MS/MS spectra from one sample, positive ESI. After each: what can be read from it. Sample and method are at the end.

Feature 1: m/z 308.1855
# above 20% of base peak
182.081 [C9H12NO3+ (piece *NC(Cc1ccc(O)cc1)C(=O)O)] 165.055 [C9H9O3+ (piece *C(Cc1ccc(O)cc1)C(=O)O)] 136.076 [C8H10NO+ tyrosine immonium]
# below 20%
262.018 220.992 147.044 [C9H7O2+] 127.112 [C8H15O+ (piece *C(=O)CCCCCCC)] 123.044 [C7H7O2+] 119.049 [C8H7O+] 91.054 [C7H7+ benzyl/tropylium]
Interpretation: Neutral formula C17H25NO4 ([M+H]+); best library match Tyr-C8:0, SMILES CCCCCCCC(=O)NC(Cc1ccc(O)cc1)C(=O)O. (Organic acids and derivatives > Carboxylic acids and derivatives). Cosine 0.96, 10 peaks. RT = 235 s

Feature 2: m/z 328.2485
# above 20% of base peak
106.050 [C3H8NO3+]
# below 20%
328.248 [precursor] 310.238 301.157 169.080 142.069 135.117 [C10H15+] 120.066 [C4H10NO3+] 102.055 [C4H8NO2+] 100.021 95.085 88.039 [C3H6NO2+]
Interpretation: Likely formula C18H33NO4 ([M+H]+, ion C18H34NO4+). Class: Carboxylic acids and derivatives. RT = 238 s

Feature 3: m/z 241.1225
# above 20% of base peak
181.101 [C14H13+ (loss of C2H4O2)]
# below 20%
241.122 [precursor] 223.112 195.117 [C15H15+ (loss of CH2O2)] 180.093 179.086 [C14H11+ (loss of C2H6O2)] 167.086 166.078 [C13H10+•] 165.070 [C13H9+ (loss of C3H8O2)] 155.085 153.070 141.070 [C11H9+]
Interpretation: The ion is C16H17O2+. RT = 239 s

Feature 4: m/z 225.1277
# above 20% of base peak
225.128 [precursor] 207.117 [C16H15+ (loss of H2O)]
# below 20%
197.133 [C15H17+ (loss of CO)] 197.096 [C14H13O+ (loss of C2H4)] 192.093 [C15H12+•] 183.117 [C14H15+ (loss of C2H2O)] 181.101 [C14H13+ (loss of C2H4O)] 179.086 [C14H11+ (loss of C2H6O)] 178.078 169.101 [C13H13+ (loss of C3H4O)] 165.070 [C13H9+ (loss of C3H8O)] 155.086 [C12H11+ (loss of C4H6O)] 141.070 [C11H9+ (loss of C5H8O)] 129.070 [C10H9+ (loss of C6H8O)]
Interpretation: The ion is C16H17O+. RT = 243 s

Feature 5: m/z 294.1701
# above 20% of base peak
277.143 [C16H21O4+ (loss of NH3)] 259.133 [C16H19O3+ (loss of H2O + NH3)] 237.112 [C13H17O4+ (loss of C3H7N)] 219.102 [C13H15O3+ (loss of C3H9NO)] 201.091 [C13H13O2+ (loss of C3H11NO2)] 183.080 [C13H11O+] 173.096 [C12H13O+] 165.070 [C13H9+] 157.101 [C12H13+] 155.086 [C12H11+] 145.101 [C11H13+] 129.070 [C10H9+] 117.070 [C9H9+]
# below 20%
131.086 [C10H11+]
Interpretation: Likely formula C16H20O4 ([M+NH4]+, ion C16H24NO4+). RT = 243 s

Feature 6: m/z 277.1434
# above 20% of base peak
219.102 [C13H15O3+ (loss of C3H6O)] 201.091 [C13H13O2+ (loss of C3H8O2)] 183.081 [C13H11O+ (loss of C3H10O3)] 175.112 [C12H15O+] 173.096 [C12H13O+] 165.070 [C13H9+] 159.081 [C11H11O+] 155.086 [C12H11+] 145.101 [C11H13+] 131.086 [C10H11+] 129.070 [C10H9+] 91.054 [C7H7+]
# below 20%
241.122 [C16H17O2+ (loss of 2 H2O)] 117.070 [C9H9+]
Interpretation: The ion is C16H21O4+. RT = 243 s

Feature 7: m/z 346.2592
# above 20% of base peak
106.050 [C3H8NO3+]
# below 20%
328.249 [C18H34NO4+ (loss of H2O)] 310.238 305.112 88.039 [C3H6NO2+]
Interpretation: Likely formula C18H35NO5 ([M+H]+, ion C18H36NO5+). Class: Carboxylic acids and derivatives. RT = 243 s

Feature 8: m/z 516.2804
# above 20% of base peak
237.185 [C15H25O2+] 153.091 [C9H13O2+] 85.029 [C4H5O2+]
# below 20%
345.206 327.196 303.195 [C19H27O3+] 279.195 [C17H27O3+] 261.185 [C17H25O2+] 245.065 [C10H13O7+] 145.050 [C6H9O4+] 127.039 [C6H7O3+] 109.029 [C6H5O2+] 101.023 [C4H5O3+] 97.028 [C5H5O2+]
Interpretation: Likely formula C25H38O10 ([M+NH4]+, ion C25H42NO10+). RT = 243 s

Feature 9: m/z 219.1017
# above 20% of base peak
183.080 [C13H11O+ (loss of 2 H2O)] 173.097 [C12H13O+ (loss of CH2O2)] 165.070 [C13H9+ (loss of 3 H2O)] 155.085 [C12H11+ (loss of CH2O2 + H2O)] 145.101 [C11H13+ (loss of C2H2O3)] 135.044 [C8H7O2+ (loss of C5H8O)] 91.054 [C7H7+]
# below 20%
172.953 143.086 [C11H11+ (loss of C2H4O3)] 131.086 [C10H11+ (loss of C3H4O3)] 131.049 [C9H7O+ (loss of C4H8O2)] 129.070 [C10H9+ (loss of C3H6O3)] 117.070 [C9H9+] 82.945
Interpretation: The ion is C13H15O3+. RT = 244 s

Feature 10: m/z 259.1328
# above 20% of base peak
199.112 [C14H15O+ (loss of C2H4O2)] 195.117 [C15H15+ (loss of CH2O2 + H2O)]
# below 20%
259.134 [precursor] 228.197 183.081 [C13H11O+ (loss of C3H8O2)] 181.101 [C14H13+ (loss of C2H6O3)] 165.071 [C13H9+ (loss of C3H10O3)] 157.102 [C12H13+] 155.086 [C12H11+] 153.070 [C12H9+] 145.102 [C11H13+] 141.071 [C11H9+] 129.070 [C10H9+] 117.070 [C9H9+]
Interpretation: The ion is C16H19O3+. RT = 244 s

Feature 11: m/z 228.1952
# above 20% of base peak
193.159 [C13H21O+ (loss of H2O + NH3)] 175.148 [C13H19+ (loss of 2 H2O + NH3)] 133.101 [C10H13+ (loss of C3H13NO2)] 109.101 [C8H13+] 97.101 [C7H13+] 95.086 [C7H11+] 83.086 [C6H11+] 81.070 [C6H9+]
# below 20%
228.196 [precursor] 151.148 [C11H19+ (loss of C2H7NO2)] 147.117 [C11H15+ (loss of C2H11NO2)] 119.086 [C9H11+] 111.080 [C7H11O+] 93.070 [C7H9+]
Interpretation: The ion is C13H26NO2+. Class: Fatty Acyls. RT = 245 s

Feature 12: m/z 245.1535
# above 20% of base peak
245.153 [precursor] 143.085 [C11H11+]
# below 20%
227.143 [C16H19O+ (loss of H2O)] 209.132 [C16H17+ (loss of 2 H2O)] 181.101 167.085 145.101 [C11H13+] 131.085 [C10H11+] 128.062 97.065 79.054
Interpretation: The ion is C16H21O2+. RT = 247 s

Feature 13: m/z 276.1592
# above 20% of base peak
199.112 [C14H15O+ (loss of C2H7NO2)]
# below 20%
241.122 [C16H17O2+ (loss of H2O + NH3)] 223.112 201.091 [C13H13O2+ (loss of C3H9NO)] 195.117 [C15H15+ (loss of CH7NO3)] 183.081 [C13H11O+ (loss of C3H11NO2)] 181.101 [C14H13+ (loss of C2H9NO3)] 171.117 [C13H15+] 155.086 [C12H11+] 143.086 141.070 129.070 [C10H9+]
Interpretation: Likely formula C16H18O3 ([M+NH4]+, ion C16H22NO3+). RT = 248 s

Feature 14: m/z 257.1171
# above 20% of base peak
239.107 [C16H15O2+ (loss of H2O)] 211.112 [C15H15O+ (loss of CH2O2)] 197.096 [C14H13O+ (loss of C2H4O2)] 193.101 [C15H13+ (loss of CH2O2 + H2O)] 179.085 [C14H11+ (loss of C2H6O3)] 169.101 [C13H13+ (loss of C3H4O3)] 155.085 [C12H11+]
# below 20%
257.117 [precursor] 221.096 [C16H13O+ (loss of 2 H2O)] 195.080 [C14H11O+ (loss of C2H6O2)] 178.078 167.086 [C13H11+ (loss of C3H6O3)] 153.070 [C12H9+] 141.070 [C11H9+]
Interpretation: The ion is C16H17O3+. RT = 248 s.
Chance of each structure: 0.07 2-(6-oxo-7,8,9,10-tetrahydrophenanthren-8a-yl)acetic acid, O=C(O)CC12CCC(=O)C=C1c1ccccc1CC2 as [M+H]+ | 0.04 3-[1-(2-carboxyethyl)-4H-naphthalen-1-yl]propanoic acid, O=C(O)CCC1(CCC(=O)O)C=CCc2ccccc21 as [M+H-H2O]+ | 0.04 2-(4-methyl-1,2-dihydrobenzo[f]isochromen-4-yl)acetic acid, CC1(CC(=O)O)OCCc2c1ccc1ccccc21 as [M+H]+ | 0.03 O=C(O)CC1CC2CCc3ccccc3C2=CC1=O as [M+H]+ | 0.82 none of these

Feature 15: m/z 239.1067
# above 20% of base peak
239.107 [precursor] 197.096 [C14H13O+ (loss of C2H2O)] 193.101 [C15H13+ (loss of CH2O2)] 179.086 [C14H11+ (loss of C2H4O2)]
# below 20%
221.096 [C16H13O+ (loss of H2O)] 211.112 [C15H15O+ (loss of CO)] 195.080 [C14H11O+ (loss of C2H4O)] 181.064 178.078 [C14H10+•] 169.101 [C13H13+ (loss of C3H2O2)] 167.086 165.070 155.086 [C12H11+ (loss of C4H4O2)] 141.070
Interpretation: The ion is C16H15O2+. RT = 249 s

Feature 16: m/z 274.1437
# above 20% of base peak
256.133 [C16H18NO2+ (loss of H2O)] 197.096 [C14H13O+ (loss of C2H7NO2)] 193.102 [C15H13+ (loss of CH7NO3)] 179.086 [C14H11+ (loss of C2H9NO3)] 169.101 [C13H13+] 155.085 [C12H11+] 141.070 [C11H9+] 129.070 [C10H9+] 115.054 [C9H7+]
# below 20%
239.106 [C16H15O2+ (loss of H2O + NH3)] 211.112 [C15H15O+ (loss of CH5NO2)] 167.085 [C13H11+] 153.070 [C12H9+] 143.086 [C11H11+]
Interpretation: The ion is C16H20NO3+. RT = 249 s

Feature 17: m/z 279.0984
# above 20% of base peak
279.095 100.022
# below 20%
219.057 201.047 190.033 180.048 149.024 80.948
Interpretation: No confident match or formula. RT = 249 s

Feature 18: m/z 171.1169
# above 20% of base peak
171.117 [precursor] 143.086 [C11H11+ (loss of C2H4)] 129.070 [C10H9+ (loss of C3H6)] 89.071 88.953
# below 20%
147.990 147.970 124.974 117.070 115.054 [C9H7+ (loss of C4H8)] 106.963 91.054 [C7H7+ (loss of C6H8)] 83.086 [C6H11+ (loss of C7H4)]
Interpretation: The ion is C13H15+. Possibly formed in the source. RT = 251 s

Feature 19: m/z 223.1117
# above 20% of base peak
223.112 [precursor] 205.102 [C16H13+ (loss of H2O)] 195.117 [C15H15+ (loss of CO)]
# below 20%
190.078 181.101 [C14H13+ (loss of C2H2O)] 180.094 [C14H12+•] 179.086 [C14H11+ (loss of C2H4O)] 167.085 [C13H11+ (loss of C3H4O)] 166.078 165.070 [C13H9+ (loss of C3H6O)] 153.070 [C12H9+ (loss of C4H6O)] 140.961 112.967
Interpretation: The ion is C16H15O+. RT = 252 s

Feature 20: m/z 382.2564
# above 20% of base peak
382.256 [precursor]
# below 20%
364.247 [C19H35NNaO4+ (loss of H2O)] 320.257 [C18H35NNaO2+ (loss of CH2O3)] 307.233 258.804 204.861 203.180 [C15H23+] 142.048 [C4H9NNaO3+] 80.948
Interpretation: Likely formula C19H37NO5 ([M+Na]+, ion C19H37NNaO5+). Class: Carboxylic acids and derivatives. RT = 252 s.
Chance of each structure for C19H37NO5 [M+Na]+: 0.14 CCCCCCCCCCCCC(O)CC(=O)NC(C(=O)O)C(C)O (in silico) | 0.86 none of these

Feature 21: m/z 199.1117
# above 20% of base peak
199.112 [precursor] 181.101 [C14H13+ (loss of H2O)] 129.070 [C10H9+ (loss of C4H6O)]
# below 20%
179.086 171.117 [C13H15+ (loss of CO)] 169.101 [C13H13+ (loss of CH2O)] 166.078 [C13H10+•] 165.070 [C13H9+ (loss of CH6O)] 155.086 [C12H11+ (loss of C2H4O)] 143.086 [C11H11+ (loss of C3H4O)] 141.070 [C11H9+ (loss of C3H6O)] 117.070 [C9H9+ (loss of C5H6O)] 91.054 83.049 [C5H7O+]
Interpretation: The ion is C14H15O+. RT = 252 s

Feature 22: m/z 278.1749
# above 20% of base peak
243.138 [C16H19O2+ (loss of H2O + NH3)] 85.029 [C4H5O2+]
# below 20%
225.127 [C16H17O+ (loss of 2 H2O + NH3)] 215.143 [C15H19O+ (loss of CH5NO2)] 201.127 [C14H17O+ (loss of C2H7NO2)] 197.133 [C15H17+ (loss of CH7NO3)] 183.117 [C14H15+ (loss of C2H9NO3)] 157.101 [C12H13+] 155.085 145.101 [C11H13+] 143.086 [C11H11+] 141.070 [C11H9+] 129.070 [C10H9+] 117.070 [C9H9+]
Interpretation: The ion is C16H24NO3+. RT = 253 s

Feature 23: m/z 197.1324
# above 20% of base peak
197.132 [precursor] 155.086 [C12H11+ (loss of C3H6)] 141.070 [C11H9+ (loss of C4H8)]
# below 20%
187.214 182.108 169.134 169.101 [C13H13+ (loss of C2H4)] 168.094 165.142 163.020 143.086 [C11H11+ (loss of C4H6)] 129.070 [C10H9+ (loss of C5H8)] 117.070 [C9H9+ (loss of C6H8)] 81.070 [C6H9+]
Interpretation: The ion is C15H17+. RT = 254 s

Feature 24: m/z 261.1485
# above 20% of base peak
85.029 [C4H5O2+]
# below 20%
243.138 [C16H19O2+ (loss of H2O)] 215.143 [C15H19O+ (loss of CH2O2)] 197.132 [C15H17+ (loss of CH2O2 + H2O)] 183.117 [C14H15+ (loss of C2H6O3)] 167.086 [C13H11+ (loss of C3H10O3)] 159.081 [C11H11O+] 157.101 [C12H13+] 155.086 [C12H11+] 145.101 [C11H13+] 143.086 [C11H11+] 141.070 [C11H9+] 129.070 [C10H9+] 117.070 [C9H9+]
Interpretation: The ion is C16H21O3+. RT = 255 s

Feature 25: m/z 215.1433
# above 20% of base peak
215.143 [precursor] 197.132 [C15H17+ (loss of H2O)] 187.123 171.117 [C13H15+ (loss of C2H4O)] 169.101 [C13H13+ (loss of C2H6O)] 157.102 [C12H13+ (loss of C3H6O)] 155.086 [C12H11+ (loss of C3H8O)] 145.101 [C11H13+ (loss of C4H6O)] 143.086 [C11H11+ (loss of C4H8O)] 141.070 [C11H9+ (loss of C4H10O)] 131.086 [C10H11+ (loss of C5H8O)] 129.070 [C10H9+ (loss of C5H10O)] 117.070 [C9H9+ (loss of C6H10O)] 91.054 [C7H7+]
Interpretation: The ion is C15H19O+. RT = 256 s

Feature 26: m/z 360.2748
# above 20% of base peak
120.066 [C4H10NO3+] 102.055 [C4H8NO2+]
# below 20%
342.264 [C19H36NO4+ (loss of H2O)] 324.253 [C19H34NO3+ (loss of 2 H2O)]
Interpretation: Likely formula C19H37NO5 ([M+H]+, ion C19H38NO5+). RT = 257 s.
Chance of each structure for C19H37NO5 [M+H]+: 0.09 CC(O)C(NC(=O)CCCCCCCCCCCCCCO)C(=O)O (in silico) | 0.05 CCCCCCCCCCCCC(O)CC(=O)NC(C(=O)O)C(C)O (in silico) | 0.03 4-hydroxy-2-(3-hydroxypentadecanoylamino)butanoic acid, CCCCCCCCCCCCC(O)CC(=O)NC(CCO)C(=O)O (in silico) | 0.83 none of these

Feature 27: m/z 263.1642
# above 20% of base peak
209.132 [C16H17+ (loss of 3 H2O)] 169.101 [C13H13+ (loss of C3H10O3)]
# below 20%
227.143 [C16H19O+ (loss of 2 H2O)] 194.109 183.117 181.101 [C14H13+ (loss of C2H10O3)] 167.086 [C13H11+ (loss of C3H12O3)] 143.086 [C11H11+] 141.070 [C11H9+] 117.070 [C9H9+]
Interpretation: The ion is C16H23O3+. RT = 259 s

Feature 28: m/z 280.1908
# above 20% of base peak
227.143 [C16H19O+ (loss of 2 H2O + NH3)] 209.133 [C16H17+ (loss of H9NO3)] 169.101 [C13H13+]
# below 20%
263.164 [C16H23O3+ (loss of NH3)] 245.153 [C16H21O2+ (loss of H2O + NH3)] 183.117 181.101 [C14H13+ (loss of C2H13NO3)] 167.085 [C13H11+] 143.086 [C11H11+] 141.070 117.070 [C9H9+]
Interpretation: The ion is C16H26NO3+. RT = 260 s

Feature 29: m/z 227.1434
# above 20% of base peak
169.101 [C13H13+ (loss of C3H6O)] 90.977
# below 20%
227.143 [precursor] 209.133 [C16H17+ (loss of H2O)] 183.117 181.101 [C14H13+ (loss of C2H6O)] 167.086 157.101 [C12H13+ (loss of C4H6O)] 154.078 143.086 [C11H11+ (loss of C5H8O)] 141.070 [C11H9+ (loss of C5H10O)] 129.070 [C10H9+ (loss of C6H10O)] 84.960
Interpretation: The ion is C16H19O+. RT = 260 s

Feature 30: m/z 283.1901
# above 20% of base peak
265.180 [C16H25O3+ (loss of H2O)] 237.185 [C15H25O2+ (loss of CH2O2)] 153.091 [C9H13O2+]
# below 20%
283.191 [precursor] 209.190 [C14H25O+ (loss of C2H2O3)] 195.138 167.107 155.107 111.081 111.044 107.086 97.065 [C6H9O+] 85.101
Interpretation: Likely formula C16H26O4 ([M+H]+, ion C16H27O4+). RT = 264 s

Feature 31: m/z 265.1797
# above 20% of base peak
265.180 [precursor] 237.185 [C15H25O2+ (loss of CO)] 153.091 [C9H13O2+] 97.065 [C6H9O+]
# below 20%
209.190 [C14H25O+ (loss of C2O2)] 195.138 [C12H19O2+ (loss of C4H6O)] 167.107 [C10H15O2+ (loss of C6H10O)] 155.107 [C9H15O2+] 111.080 [C7H11O+] 111.044 [C6H7O2+] 107.086 [C8H11+] 85.101 [C6H13+] 81.070 [C6H9+] 79.055 [C6H7+]
Interpretation: The ion is C16H25O3+. RT = 264 s

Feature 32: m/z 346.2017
# above 20% of base peak
143.086 [C11H11+] 120.066 [C4H10NO3+] 102.055 [C4H8NO2+]
# below 20%
346.200 [precursor] 328.192 305.172 227.143 [C16H19O+] 209.133 [C16H17+] 171.080
Interpretation: The ion is C20H28NO4+. RT = 269 s

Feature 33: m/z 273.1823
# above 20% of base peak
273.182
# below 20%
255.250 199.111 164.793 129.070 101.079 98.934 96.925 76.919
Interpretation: Unknown. RT = 276 s

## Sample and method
Organisms in the study include: Pseudomonas, Bacillus
MS platform: Q Exactive
Medium: LB agar
Time: 96 h
Dataset: Pseud Bac timecourse 2
